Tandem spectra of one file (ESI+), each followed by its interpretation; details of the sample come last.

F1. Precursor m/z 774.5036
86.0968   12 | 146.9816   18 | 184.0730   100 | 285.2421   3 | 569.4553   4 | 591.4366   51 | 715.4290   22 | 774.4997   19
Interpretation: The ion is C42H74NNaO8P+. Likely class: Glycerophospholipids. Confidence 0.96. Elutes at 7.3 min. Collision energy 25.
Peak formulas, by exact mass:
  m/z 86.0968 C5H12N+
  m/z 146.9816 C2H5NaO4P+
  m/z 591.4366 C30H65NaO7P+ (C12H9NO lost)
  m/z 715.4290 C39H65NaO8P+ (C3H9N lost)
  m/z 774.4997 C42H74NNaO8P+ (precursor)

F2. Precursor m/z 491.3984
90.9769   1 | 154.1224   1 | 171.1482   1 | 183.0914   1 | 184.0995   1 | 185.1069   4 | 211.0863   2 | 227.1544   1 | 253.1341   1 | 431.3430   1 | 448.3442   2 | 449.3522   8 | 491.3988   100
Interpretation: Likely formula C33H50N2O ([M+H]+, ion C33H51N2O+). Confidence 0.82. Elutes at 7.3 min. Collision energy 25.
Structure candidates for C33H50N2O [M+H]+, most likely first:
  CCCCCCCCC=CCCCCCCCC(=O)Nc1ccc(N(c2ccccc2)C(C)C)cc1 (in silico): 0.13
  something else: 0.87
Peak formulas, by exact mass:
  m/z 154.1224 C9H16NO+
  m/z 183.0914 C12H11N2+
  m/z 184.0995 C12H12N2+•
  m/z 185.1069 C12H13N2+
  m/z 211.0863 C13H11N2O+
  m/z 227.1544 C15H19N2+
  m/z 253.1341 C16H17N2O+
  m/z 431.3430 C30H43N2+ (C3H8O lost)
  m/z 448.3442 C30H44N2O+•
  m/z 449.3522 C30H45N2O+ (C3H6 lost)
  m/z 491.3988 C33H51N2O+ (precursor)

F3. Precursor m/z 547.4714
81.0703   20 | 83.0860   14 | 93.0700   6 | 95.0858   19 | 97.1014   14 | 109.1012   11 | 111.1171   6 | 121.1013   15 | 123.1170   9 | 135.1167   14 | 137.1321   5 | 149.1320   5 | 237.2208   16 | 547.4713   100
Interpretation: The ion is C35H63O4+. Likely class: Glycerolipids. Confidence 0.99. Elutes at 7.3 min. Collision energy 25.
Peak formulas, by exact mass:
  m/z 81.0703 C6H9+
  m/z 83.0860 C6H11+
  m/z 93.0700 C7H9+
  m/z 95.0858 C7H11+
  m/z 97.1014 C7H13+
  m/z 109.1012 C8H13+
  m/z 111.1171 C8H15+
  m/z 121.1013 C9H13+
  m/z 123.1170 C9H15+
  m/z 135.1167 C10H15+
  m/z 137.1321 C10H17+
  m/z 149.1320 C11H17+
  m/z 237.2208 C16H29O+
  m/z 547.4713 C35H63O4+ (precursor)

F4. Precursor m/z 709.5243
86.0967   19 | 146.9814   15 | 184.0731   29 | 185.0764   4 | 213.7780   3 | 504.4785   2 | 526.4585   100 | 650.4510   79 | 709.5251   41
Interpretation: [M+Na]+ of SM 33:2;O2, C38H75N2O6P. Confidence 0.99. Elutes at 7.3 min. Collision energy 25.
Peak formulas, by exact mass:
  m/z 86.0967 C5H12N+
  m/z 146.9814 C2H5NaO4P+
  m/z 526.4585 C33H61NNaO2+ (C5H14NO4P lost)
  m/z 650.4510 C35H66NNaO6P+ (C3H9N lost)
  m/z 709.5251 C38H75N2NaO6P+ (precursor)

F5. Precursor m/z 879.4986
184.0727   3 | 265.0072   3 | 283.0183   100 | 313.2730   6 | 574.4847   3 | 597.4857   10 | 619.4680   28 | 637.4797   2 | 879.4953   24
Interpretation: [M+Na]+ of PI 36:5, C45H77O13P. Confidence 0.96. Elutes at 7.3 min. Collision energy 25.
Peak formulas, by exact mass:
  m/z 283.0183 C6H13NaO9P+
  m/z 313.2730 C19H37O3+
  m/z 879.4953 C45H77NaO13P+ (precursor)

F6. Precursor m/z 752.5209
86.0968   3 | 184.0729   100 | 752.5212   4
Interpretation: [M+H]+ of PC 34:5, C42H74NO8P. Confidence 0.99. Elutes at 7.3 min. Collision energy 25.
Peak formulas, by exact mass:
  m/z 184.0729 C5H15NO4P+
  m/z 752.5212 C42H75NO8P+ (precursor)

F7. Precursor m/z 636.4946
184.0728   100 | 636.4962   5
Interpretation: Likely formula C34H70NO7P ([M+H]+, ion C34H71NO7P+). Likely class: Glycerophospholipids. Confidence 1.00. Elutes at 7.3 min. Collision energy 25.
Peak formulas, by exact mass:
  m/z 184.0728 C5H15NO4P+
  m/z 636.4962 C34H71NO7P+ (precursor)

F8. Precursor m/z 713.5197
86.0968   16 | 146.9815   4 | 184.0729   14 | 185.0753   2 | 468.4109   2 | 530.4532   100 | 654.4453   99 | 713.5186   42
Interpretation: Likely formula C37H75N2O7P ([M+Na]+, ion C37H75N2NaO7P+). Likely class: Sphingolipids. Confidence 0.93. Elutes at 7.3 min. Collision energy 25.
Peak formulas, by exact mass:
  m/z 86.0968 C5H12N+
  m/z 146.9815 C2H5NaO4P+
  m/z 530.4532 C32H61NNaO3+ (C5H14NO4P lost)
  m/z 654.4453 C34H66NNaO7P+ (C3H9N lost)
  m/z 713.5186 C37H75N2NaO7P+ (precursor)

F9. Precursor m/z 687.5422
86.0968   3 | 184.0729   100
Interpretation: Likely formula C38H75N2O6P ([M+H]+, ion C38H76N2O6P+). Likely class: Sphingolipids. Confidence 0.99. Elutes at 7.4 min. Collision energy 25.
Peak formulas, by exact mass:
  m/z 184.0729 C5H15NO4P+

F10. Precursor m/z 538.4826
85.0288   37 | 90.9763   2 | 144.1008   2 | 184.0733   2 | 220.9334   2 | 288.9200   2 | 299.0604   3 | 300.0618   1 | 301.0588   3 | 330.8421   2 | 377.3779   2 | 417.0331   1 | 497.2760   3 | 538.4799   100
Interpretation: [M+H]+ of CAR 26:1, C33H63NO4 (rule-based lipid annotation). Elutes at 7.4 min. Collision energy 25.
Peak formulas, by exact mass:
  m/z 85.0288 C4H5O2+
  m/z 377.3779 C26H49O+ (C7H15NO3 lost)
  m/z 538.4799 C33H64NO4+ (precursor)

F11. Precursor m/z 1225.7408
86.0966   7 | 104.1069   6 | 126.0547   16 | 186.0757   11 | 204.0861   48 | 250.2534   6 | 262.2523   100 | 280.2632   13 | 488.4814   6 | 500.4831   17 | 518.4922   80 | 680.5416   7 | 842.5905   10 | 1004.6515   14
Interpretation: Likely formula C60H108N2O23 ([M+H]+, ion C60H109N2O23+). Confidence 0.91. Elutes at 7.4 min. Collision energy 25.
Peak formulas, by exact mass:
  m/z 86.0966 C5H12N+
  m/z 104.1069 C5H14NO+
  m/z 126.0547 C6H8NO2+
  m/z 186.0757 C8H12NO4+
  m/z 204.0861 C8H14NO5+
  m/z 250.2534 C17H32N+
  m/z 262.2523 C18H32N+
  m/z 280.2632 C18H34NO+
  m/z 488.4814 C33H62NO+
  m/z 500.4831 C34H62NO+
  m/z 518.4922 C34H64NO2+
  m/z 1004.6515 C52H94NO17+

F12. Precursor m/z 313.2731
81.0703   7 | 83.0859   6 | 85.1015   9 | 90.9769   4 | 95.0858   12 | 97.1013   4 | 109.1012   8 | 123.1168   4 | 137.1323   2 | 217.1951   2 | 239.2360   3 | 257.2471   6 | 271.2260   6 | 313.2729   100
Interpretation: The ion is C19H37O3+. Confidence 1.00. Elutes at 7.4 min. Collision energy 25.
Peak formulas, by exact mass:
  m/z 81.0703 C6H9+
  m/z 83.0859 C6H11+
  m/z 85.1015 C6H13+
  m/z 95.0858 C7H11+
  m/z 97.1013 C7H13+
  m/z 109.1012 C8H13+
  m/z 123.1168 C9H15+ (C10H22O3 lost)
  m/z 137.1323 C10H17+ (C9H20O3 lost)
  m/z 217.1951 C16H25+ (C3H12O3 lost)
  m/z 257.2471 C16H33O2+ (C3H4O lost)
  m/z 271.2260 C16H31O3+ (C3H6 lost)
  m/z 313.2729 C19H37O3+ (precursor)

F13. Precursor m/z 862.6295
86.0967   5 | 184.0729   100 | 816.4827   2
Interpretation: phosphatidylcholine; PC 42:6; C50H88NO8P; [M+H]+. Sum composition; the individual chains are not resolved. Elutes at 7.4 min. Collision energy 25.
Peak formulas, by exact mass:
  m/z 86.0967 C5H12N+
  m/z 184.0729 C5H15NO4P+

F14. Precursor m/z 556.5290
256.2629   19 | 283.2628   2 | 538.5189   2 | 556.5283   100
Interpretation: The ion is C34H70NO4+. Confidence 0.97. Elutes at 7.5 min. Collision energy 25.
Peak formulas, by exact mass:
  m/z 256.2629 C16H34NO+
  m/z 283.2628 C18H35O2+
  m/z 538.5189 C34H68NO3+ (H2O lost)
  m/z 556.5283 C34H70NO4+ (precursor)

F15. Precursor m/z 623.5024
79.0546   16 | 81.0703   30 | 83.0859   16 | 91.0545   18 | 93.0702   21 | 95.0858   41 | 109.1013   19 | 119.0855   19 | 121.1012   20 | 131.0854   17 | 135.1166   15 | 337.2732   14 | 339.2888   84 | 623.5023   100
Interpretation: The ion is C41H67O4+. Likely class: Glycerolipids. Confidence 0.96. Elutes at 7.5 min. Collision energy 25.
Peak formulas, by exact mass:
  m/z 79.0546 C6H7+
  m/z 81.0703 C6H9+
  m/z 83.0859 C6H11+
  m/z 91.0545 C7H7+
  m/z 93.0702 C7H9+
  m/z 95.0858 C7H11+
  m/z 109.1013 C8H13+
  m/z 119.0855 C9H11+
  m/z 121.1012 C9H13+
  m/z 131.0854 C10H11+
  m/z 135.1166 C10H15+
  m/z 337.2732 C21H37O3+
  m/z 339.2888 C21H39O3+
  m/z 623.5023 C41H67O4+ (precursor)

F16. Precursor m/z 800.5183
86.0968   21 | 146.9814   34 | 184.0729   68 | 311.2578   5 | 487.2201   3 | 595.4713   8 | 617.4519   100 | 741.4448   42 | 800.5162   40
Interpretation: Likely formula C44H76NO8P ([M+Na]+, ion C44H76NNaO8P+). Likely class: Glycerophospholipids. Confidence 0.95. Elutes at 7.5 min. Collision energy 25.
Peak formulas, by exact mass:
  m/z 86.0968 C5H12N+
  m/z 146.9814 C2H5NaO4P+
  m/z 311.2578 C19H35O3+
  m/z 617.4519 C32H67NaO7P+ (C12H9NO lost)
  m/z 741.4448 C41H67NaO8P+ (C3H9N lost)
  m/z 800.5162 C44H76NNaO8P+ (precursor)

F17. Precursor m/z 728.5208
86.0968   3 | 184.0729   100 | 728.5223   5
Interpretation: [M+H]+ of PC 32:3, C40H74NO8P. Confidence 0.97. Elutes at 7.5 min. Collision energy 25.
Peak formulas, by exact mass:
  m/z 184.0729 C5H15NO4P+
  m/z 728.5223 C40H75NO8P+ (precursor)

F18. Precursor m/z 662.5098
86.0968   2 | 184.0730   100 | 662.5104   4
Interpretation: Likely formula C36H72NO7P ([M+H]+, ion C36H73NO7P+). Likely class: Glycerophospholipids. Confidence 0.96. Elutes at 7.5 min. Collision energy 25.
Peak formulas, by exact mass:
  m/z 184.0730 C5H15NO4P+
  m/z 662.5104 C36H73NO7P+ (precursor)

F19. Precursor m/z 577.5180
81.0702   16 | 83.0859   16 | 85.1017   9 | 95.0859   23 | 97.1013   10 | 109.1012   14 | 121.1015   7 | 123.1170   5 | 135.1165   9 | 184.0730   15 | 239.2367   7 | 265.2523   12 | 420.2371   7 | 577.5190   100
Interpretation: Precursor ion composition C37H69O4+; no structure assigned. Elutes at 7.5 min. Collision energy 25.
Peak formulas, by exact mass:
  m/z 81.0702 C6H9+
  m/z 83.0859 C6H11+
  m/z 85.1017 C6H13+
  m/z 95.0859 C7H11+
  m/z 97.1013 C7H13+
  m/z 109.1012 C8H13+
  m/z 121.1015 C9H13+
  m/z 123.1170 C9H15+
  m/z 135.1165 C10H15+
  m/z 184.0730 C9H12O4+•
  m/z 239.2367 C16H31O+
  m/z 265.2523 C18H33O+
  m/z 577.5190 C37H69O4+ (precursor)

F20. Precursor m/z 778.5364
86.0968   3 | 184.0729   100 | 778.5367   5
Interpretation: Likely formula C44H76NO8P ([M+H]+, ion C44H77NO8P+). Likely class: Glycerophospholipids. Confidence 0.97. Elutes at 7.5 min. Collision energy 25.
Peak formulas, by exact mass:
  m/z 184.0729 C5H15NO4P+
  m/z 778.5367 C44H77NO8P+ (precursor)

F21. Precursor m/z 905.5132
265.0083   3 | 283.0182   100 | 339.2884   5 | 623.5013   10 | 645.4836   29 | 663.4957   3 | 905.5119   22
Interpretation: [M+Na]+ of PI 38:6, C47H79O13P. Confidence 0.98. Elutes at 7.5 min. Collision energy 25.
Peak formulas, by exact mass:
  m/z 283.0182 C6H13NaO9P+
  m/z 905.5119 C47H79NaO13P+ (precursor)

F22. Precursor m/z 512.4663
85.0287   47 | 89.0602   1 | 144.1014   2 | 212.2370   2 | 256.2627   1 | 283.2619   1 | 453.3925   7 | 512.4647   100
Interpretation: Fragments are those of a acylcarnitine. Mass fits CAR 24:0, C31H61NO4, as [M+H]+. Elutes at 7.5 min. Collision energy 25.
Peak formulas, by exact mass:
  m/z 85.0287 C4H5O2+
  m/z 512.4647 C31H62NO4+ (precursor)

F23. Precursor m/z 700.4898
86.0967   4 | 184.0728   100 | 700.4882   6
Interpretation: Likely formula C38H70NO8P ([M+H]+, ion C38H71NO8P+). Likely class: Glycerophospholipids. Confidence 1.00. Elutes at 7.5 min. Collision energy 25.
Peak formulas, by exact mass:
  m/z 184.0728 C5H15NO4P+
  m/z 700.4882 C38H71NO8P+ (precursor)

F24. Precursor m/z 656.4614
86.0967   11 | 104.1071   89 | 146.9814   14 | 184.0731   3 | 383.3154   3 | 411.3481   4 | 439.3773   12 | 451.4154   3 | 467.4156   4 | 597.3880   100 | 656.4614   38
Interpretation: Likely formula C34H68NO7P ([M+Na]+, ion C34H68NNaO7P+). Likely class: Glycerophospholipids. Confidence 0.98. Elutes at 7.5 min. Collision energy 25.
Peak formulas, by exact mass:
  m/z 86.0967 C5H12N+
  m/z 104.1071 C5H14NO+
  m/z 146.9814 C2H5NaO4P+
  m/z 411.3481 C25H47O4+
  m/z 597.3880 C31H59NaO7P+ (C3H9N lost)
  m/z 656.4614 C34H68NNaO7P+ (precursor)

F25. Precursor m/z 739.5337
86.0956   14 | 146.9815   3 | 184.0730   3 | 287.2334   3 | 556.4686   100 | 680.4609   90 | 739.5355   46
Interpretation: Likely formula C39H77N2O7P ([M+Na]+, ion C39H77N2NaO7P+). Likely class: Sphingolipids. Confidence 0.94. Elutes at 7.6 min. Collision energy 25.
Peak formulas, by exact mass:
  m/z 86.0956 C5H12N+
  m/z 556.4686 C34H63NNaO3+ (C5H14NO4P lost)
  m/z 680.4609 C36H68NNaO7P+ (C3H9N lost)
  m/z 739.5355 C39H77N2NaO7P+ (precursor)

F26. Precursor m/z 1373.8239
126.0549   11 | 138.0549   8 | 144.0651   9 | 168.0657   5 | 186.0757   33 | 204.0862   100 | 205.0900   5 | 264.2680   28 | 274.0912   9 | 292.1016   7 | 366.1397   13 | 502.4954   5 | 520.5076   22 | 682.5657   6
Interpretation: Likely formula C65H117N3O26 ([M+NH4]+, ion C65H121N4O26+). Likely class: Sphingolipids. Confidence 0.97. Elutes at 7.6 min. Collision energy 25.
Structure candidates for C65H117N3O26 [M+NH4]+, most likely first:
  GM2 d18:1/16:0, CCCCCCCCCCCCCC=CC(O)C(COC1OC(CO)C(OC2OC(CO)C(OC3OC(CO)C(O)C(O)C3NC(C)=O)C(OC3(C(=O)O)CC(O)C(NC(C)=O)C(C(O)C(O)CO)O3)C2O)C(O)C1O)NC(=O)CCCCCCCCCCCCCCC: 0.44
  GM2 d20:1/14:0, CCCCCCCCCCCCCCCC=CC(O)C(COC1OC(CO)C(OC2OC(CO)C(OC3OC(CO)C(O)C(O)C3NC(C)=O)C(OC3(C(=O)O)CC(O)C(NC(C)=O)C(C(O)C(O)CO)O3)C2O)C(O)C1O)NC(=O)CCCCCCCCCCCCC: 0.06
  something else: 0.50
Peak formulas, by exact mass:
  m/z 126.0549 C6H8NO2+
  m/z 138.0549 C7H8NO2+
  m/z 144.0651 C6H10NO3+
  m/z 168.0657 C8H10NO3+
  m/z 186.0757 C8H12NO4+
  m/z 204.0862 C8H14NO5+
  m/z 264.2680 C18H34N+
  m/z 366.1397 C14H24NO10+
  m/z 502.4954 C29H64N3O3+

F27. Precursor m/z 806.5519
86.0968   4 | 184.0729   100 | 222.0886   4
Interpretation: The ion is C42H81NO11P+. Likely class: Glycerophospholipids. Confidence 0.96. Elutes at 7.6 min. Collision energy 25.
Peak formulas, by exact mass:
  m/z 184.0729 C5H15NO4P+
  m/z 222.0886 C8H17NO4P+

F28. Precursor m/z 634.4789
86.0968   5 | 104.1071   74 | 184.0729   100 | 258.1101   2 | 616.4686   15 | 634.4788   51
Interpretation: Likely formula C34H68NO7P ([M+H]+, ion C34H69NO7P+). Likely class: Glycerophospholipids. Confidence 1.00. Elutes at 7.6 min. Collision energy 25.
Peak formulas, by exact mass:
  m/z 86.0968 C5H12N+
  m/z 104.1071 C5H14NO+
  m/z 184.0729 C5H15NO4P+
  m/z 616.4686 C34H67NO6P+ (H2O lost)
  m/z 634.4788 C34H69NO7P+ (precursor)

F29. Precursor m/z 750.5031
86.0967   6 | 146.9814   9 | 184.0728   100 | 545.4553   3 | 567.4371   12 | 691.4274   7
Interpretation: The ion is C40H74NNaO8P+. Likely class: Glycerophospholipids. Confidence 0.96. Elutes at 7.6 min. Collision energy 25.
Peak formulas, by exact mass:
  m/z 86.0967 C5H12N+
  m/z 146.9814 C2H5NaO4P+

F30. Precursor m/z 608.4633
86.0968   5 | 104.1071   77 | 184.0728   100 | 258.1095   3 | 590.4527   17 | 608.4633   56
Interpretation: LPC 24:0, C32H66NO7P, [M+H]+; lysophosphatidylcholine by its class-specific fragments. Branching and the place of the chain on the backbone are not determined. Elutes at 7.6 min. Collision energy 25.
Peak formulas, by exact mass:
  m/z 86.0968 C5H12N+
  m/z 104.1071 C5H14NO+
  m/z 184.0728 C5H15NO4P+
  m/z 608.4633 C32H67NO7P+ (precursor)

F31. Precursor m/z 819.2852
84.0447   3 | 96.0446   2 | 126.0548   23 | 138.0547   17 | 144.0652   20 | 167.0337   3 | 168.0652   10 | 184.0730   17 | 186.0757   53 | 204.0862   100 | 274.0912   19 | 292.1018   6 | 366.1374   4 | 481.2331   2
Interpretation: The ion is C31H51N2O23+. Likely class: Organooxygen compounds. Confidence 0.95. Elutes at 7.6 min. Collision energy 25.
Peak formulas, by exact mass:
  m/z 126.0548 C6H8NO2+
  m/z 138.0547 C7H8NO2+
  m/z 144.0652 C6H10NO3+
  m/z 168.0652 C8H10NO3+
  m/z 184.0730 C9H12O4+•
  m/z 186.0757 C8H12NO4+
  m/z 204.0862 C8H14NO5+

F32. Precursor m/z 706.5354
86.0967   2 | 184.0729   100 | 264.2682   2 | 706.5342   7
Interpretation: [M+H]+ of PC 30:0, C38H76NO8P (rule-based lipid annotation). Only the total of carbons and double bonds is known. Elutes at 7.6 min. Collision energy 25.
Peak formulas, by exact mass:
  m/z 184.0729 C5H15NO4P+
  m/z 706.5342 C38H77NO8P+ (precursor)

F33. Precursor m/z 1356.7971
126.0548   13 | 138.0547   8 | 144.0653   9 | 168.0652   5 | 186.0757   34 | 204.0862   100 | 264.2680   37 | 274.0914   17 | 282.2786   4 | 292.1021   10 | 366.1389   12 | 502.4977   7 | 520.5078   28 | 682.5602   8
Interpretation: Likely formula C65H117N3O26 ([M+H]+, ion C65H118N3O26+). Likely class: Sphingolipids. Confidence 0.98. Elutes at 7.6 min. Collision energy 25.
Structure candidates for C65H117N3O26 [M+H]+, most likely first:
  GM2 d18:1/16:0, CCCCCCCCCCCCCC=CC(O)C(COC1OC(CO)C(OC2OC(CO)C(OC3OC(CO)C(O)C(O)C3NC(C)=O)C(OC3(C(=O)O)CC(O)C(NC(C)=O)C(C(O)C(O)CO)O3)C2O)C(O)C1O)NC(=O)CCCCCCCCCCCCCCC: 0.48
  CCCCCCCCCCCCCC=CC(O)C(COC1OC(CO)C(OC2OC(CO)C(OC3OC(COC4(C(=O)O)CC(O)C(NC(C)=O)C(C(O)C(O)CO)O4)C(O)C(O)C3NC(C)=O)C(O)C2O)C(O)C1O)NC(=O)CCCCCCCCCCCCCCC: 0.05
  something else: 0.47
Peak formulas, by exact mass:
  m/z 126.0548 C6H8NO2+
  m/z 138.0547 C7H8NO2+
  m/z 144.0653 C6H10NO3+
  m/z 168.0652 C8H10NO3+
  m/z 186.0757 C8H12NO4+
  m/z 204.0862 C8H14NO5+
  m/z 264.2680 C18H34N+
  m/z 274.0914 C11H16NO7+
  m/z 292.1021 C11H18NO8+
  m/z 366.1389 C14H24NO10+
  m/z 502.4977 C34H64NO+

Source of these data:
Organism: Homo sapiens
Instrument: ABI Sciex 6600 TripleTOF
Run details: strain: PLC/PRF/5 (PLC) hepatocellular carcinoma cell line; genotype: circLARP2 knockout; material: Cultured cells; chromatography: HILIC; ACQUITY UPLC BEH Amide (100 x 2.1mm,1.7um)
Project: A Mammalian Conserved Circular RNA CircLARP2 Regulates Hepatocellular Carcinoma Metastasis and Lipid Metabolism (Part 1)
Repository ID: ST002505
